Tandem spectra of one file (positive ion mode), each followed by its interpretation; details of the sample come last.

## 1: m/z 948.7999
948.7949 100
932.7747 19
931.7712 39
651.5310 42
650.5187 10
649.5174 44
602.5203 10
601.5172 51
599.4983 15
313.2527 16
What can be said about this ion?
Lipid: TG 58:8 (C61H102O6, [M+NH4]+).
Peak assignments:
948.7949 precursor
931.7712 C61H103O6+ (loss of NH3)
651.5310 C43H71O4+
649.5174 C43H69O4+
601.5172 C39H69O4+
313.2527 C22H33O+

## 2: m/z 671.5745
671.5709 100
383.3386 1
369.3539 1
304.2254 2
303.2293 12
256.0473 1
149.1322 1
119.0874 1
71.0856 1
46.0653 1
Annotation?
Lipid CE 18:2 (C45H76O2, [M+Na]+); chains and positions are not fixed. (p = 1.00).
Peak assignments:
671.5709 precursor
303.2293 C18H32NaO2+
149.1322 C11H17+
71.0856 C5H11+

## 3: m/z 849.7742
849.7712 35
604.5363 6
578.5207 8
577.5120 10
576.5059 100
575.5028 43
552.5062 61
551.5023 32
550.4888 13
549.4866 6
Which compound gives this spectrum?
Unknown.

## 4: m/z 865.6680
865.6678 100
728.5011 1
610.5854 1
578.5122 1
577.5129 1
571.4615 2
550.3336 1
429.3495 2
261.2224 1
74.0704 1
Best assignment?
Not annotated.

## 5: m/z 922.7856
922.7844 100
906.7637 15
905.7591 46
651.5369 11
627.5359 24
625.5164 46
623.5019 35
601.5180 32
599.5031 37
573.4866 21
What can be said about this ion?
The ion is C59H104NO6+. (p = 1.00).
Peak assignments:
922.7844 precursor
905.7591 C59H101O6+ (loss of NH3)
651.5369 C43H71O4+
627.5359 C41H71O4+
625.5164 C41H69O4+
623.5019 C41H67O4+
601.5180 C39H69O4+
599.5031 C39H67O4+
573.4866 C37H65O4+

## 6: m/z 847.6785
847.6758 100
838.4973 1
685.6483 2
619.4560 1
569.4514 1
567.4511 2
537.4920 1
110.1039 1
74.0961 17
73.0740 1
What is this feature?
No confident match or formula.

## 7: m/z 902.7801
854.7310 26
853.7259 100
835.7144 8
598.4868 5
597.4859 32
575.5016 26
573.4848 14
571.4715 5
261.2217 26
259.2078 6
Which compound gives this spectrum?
No annotation.

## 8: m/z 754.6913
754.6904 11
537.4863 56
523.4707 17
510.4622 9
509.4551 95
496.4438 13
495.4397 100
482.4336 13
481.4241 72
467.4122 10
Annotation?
triacylglycerol; TG 43:0; C46H88O6; [M+NH4]+.
Peak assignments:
754.6904 precursor
537.4863 C34H65O4+
523.4707 C33H63O4+
509.4551 C32H61O4+
495.4397 C31H59O4+
481.4241 C30H57O4+

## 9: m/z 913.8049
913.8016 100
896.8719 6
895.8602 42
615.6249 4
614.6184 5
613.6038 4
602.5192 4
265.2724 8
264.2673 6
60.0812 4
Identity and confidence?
Unknown.

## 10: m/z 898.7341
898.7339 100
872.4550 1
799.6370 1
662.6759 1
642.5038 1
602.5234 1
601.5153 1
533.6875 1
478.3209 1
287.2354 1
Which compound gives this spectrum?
Unassigned.

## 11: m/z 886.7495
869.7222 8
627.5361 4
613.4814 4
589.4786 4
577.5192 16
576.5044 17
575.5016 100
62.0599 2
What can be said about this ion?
Ion formula probably C55H100NO7+.
Peak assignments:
869.7222 C55H97O7+ (loss of NH3)
627.5361 C41H71O4+
613.4814 C39H65O5+
577.5192 C37H69O4+
575.5016 C37H67O4+

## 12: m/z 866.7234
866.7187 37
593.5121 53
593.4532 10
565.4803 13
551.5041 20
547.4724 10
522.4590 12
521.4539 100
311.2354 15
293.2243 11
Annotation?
C55H96NO6+; most likely C55H92O6 as [M+NH4]+. No structure assigned. (p = 0.96).
Peak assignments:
866.7187 precursor
593.5121 C37H69O5+
593.4532 C39H61O4+
565.4803 C35H65O5+
551.5041 C35H67O4+
547.4724 C35H63O4+
521.4539 C33H61O4+
311.2354 C22H31O+

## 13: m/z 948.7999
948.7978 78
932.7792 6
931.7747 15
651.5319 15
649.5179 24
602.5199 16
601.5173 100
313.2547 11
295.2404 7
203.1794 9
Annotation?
[M+NH4]+ of TG 58:8, C61H102O6 (rule-based lipid annotation).
Peak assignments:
948.7978 precursor
931.7747 C61H103O6+ (loss of NH3)
651.5319 C43H71O4+
649.5179 C43H69O4+
601.5173 C39H69O4+
295.2404 C22H31+
203.1794 C15H23+

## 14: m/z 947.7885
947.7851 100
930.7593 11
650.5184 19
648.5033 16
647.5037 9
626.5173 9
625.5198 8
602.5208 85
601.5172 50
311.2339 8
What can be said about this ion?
No confident match or formula.

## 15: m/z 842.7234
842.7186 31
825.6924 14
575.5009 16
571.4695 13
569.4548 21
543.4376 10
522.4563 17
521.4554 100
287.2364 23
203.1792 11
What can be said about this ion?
C53H96NO6+; most likely C53H92O6 as [M+NH4]+. No structure assigned. (p = 0.97).
Peak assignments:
842.7186 precursor
825.6924 C53H93O6+ (loss of NH3)
575.5009 C37H67O4+
571.4695 C37H63O4+
569.4548 C37H61O4+
543.4376 C35H59O4+
521.4554 C33H61O4+
287.2364 C20H31O+
203.1792 C15H23+

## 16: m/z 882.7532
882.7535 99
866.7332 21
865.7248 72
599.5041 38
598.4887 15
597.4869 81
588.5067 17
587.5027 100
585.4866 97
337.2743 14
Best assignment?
Level 3: TG 53:6 | C56H96O6 | [M+NH4]+.
Peak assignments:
882.7535 precursor
866.7332 C56H98O6+•
865.7248 C56H97O6+ (loss of NH3)
599.5041 C39H67O4+
597.4869 C39H65O4+
587.5027 C38H67O4+
585.4866 C38H65O4+
337.2743 C21H37O3+

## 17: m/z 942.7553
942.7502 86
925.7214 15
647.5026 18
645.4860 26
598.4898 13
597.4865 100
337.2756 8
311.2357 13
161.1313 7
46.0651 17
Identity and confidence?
The ion is C61H100NO6+. Likely class: Glycerolipids. (p = 0.99).
Peak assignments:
942.7502 precursor
647.5026 C43H67O4+
645.4860 C43H65O4+
597.4865 C39H65O4+
311.2357 C22H31O+
161.1313 C12H17+

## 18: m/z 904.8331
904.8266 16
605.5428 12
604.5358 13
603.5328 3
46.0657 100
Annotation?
The ion is C57H110NO6+. (p = 0.94).

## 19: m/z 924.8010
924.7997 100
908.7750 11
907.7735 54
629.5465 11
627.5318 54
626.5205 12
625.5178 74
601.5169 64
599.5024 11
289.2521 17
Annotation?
The ion is C57H107NNaO6+. Another ion of the same compound would help confirm this. (p = 0.97).
Peak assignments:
924.7997 precursor
907.7735 C57H104NaO6+ (loss of NH3)
625.5178 C39H70NaO4+
289.2521 C20H33O+

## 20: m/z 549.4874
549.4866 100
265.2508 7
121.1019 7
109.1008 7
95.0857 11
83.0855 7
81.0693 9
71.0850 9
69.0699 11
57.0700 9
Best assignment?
C35H65O4+; most likely C35H66O5 as [M+H-H2O]+. No structure assigned. Likely class: Glycerolipids. (p = 0.92).
Peak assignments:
549.4866 precursor
121.1019 C9H13+
109.1008 C8H13+
95.0857 C7H11+
83.0855 C6H11+
81.0693 C6H9+
71.0850 C5H11+
69.0699 C5H9+
57.0700 C4H9+

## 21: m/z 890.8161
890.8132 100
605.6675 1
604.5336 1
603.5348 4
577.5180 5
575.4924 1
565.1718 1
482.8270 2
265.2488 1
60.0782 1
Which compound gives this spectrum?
C56H108NO6+; most likely C56H104O6 as [M+NH4]+. No structure assigned. Likely class: Glycerolipids. (p = 1.00).
Peak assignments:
890.8132 precursor
603.5348 C39H71O4+
577.5180 C37H69O4+
575.4924 C36H65NO4+•

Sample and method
Sample origin: Homo sapiens
MS platform: 6545 Q-TOF LC/MS
Study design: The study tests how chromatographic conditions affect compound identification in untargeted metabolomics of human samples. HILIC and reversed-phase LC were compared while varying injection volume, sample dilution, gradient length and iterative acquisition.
Dose: 30 uL injection
Project: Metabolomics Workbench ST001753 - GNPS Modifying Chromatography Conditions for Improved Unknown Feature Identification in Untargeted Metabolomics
Keywords: GNPS
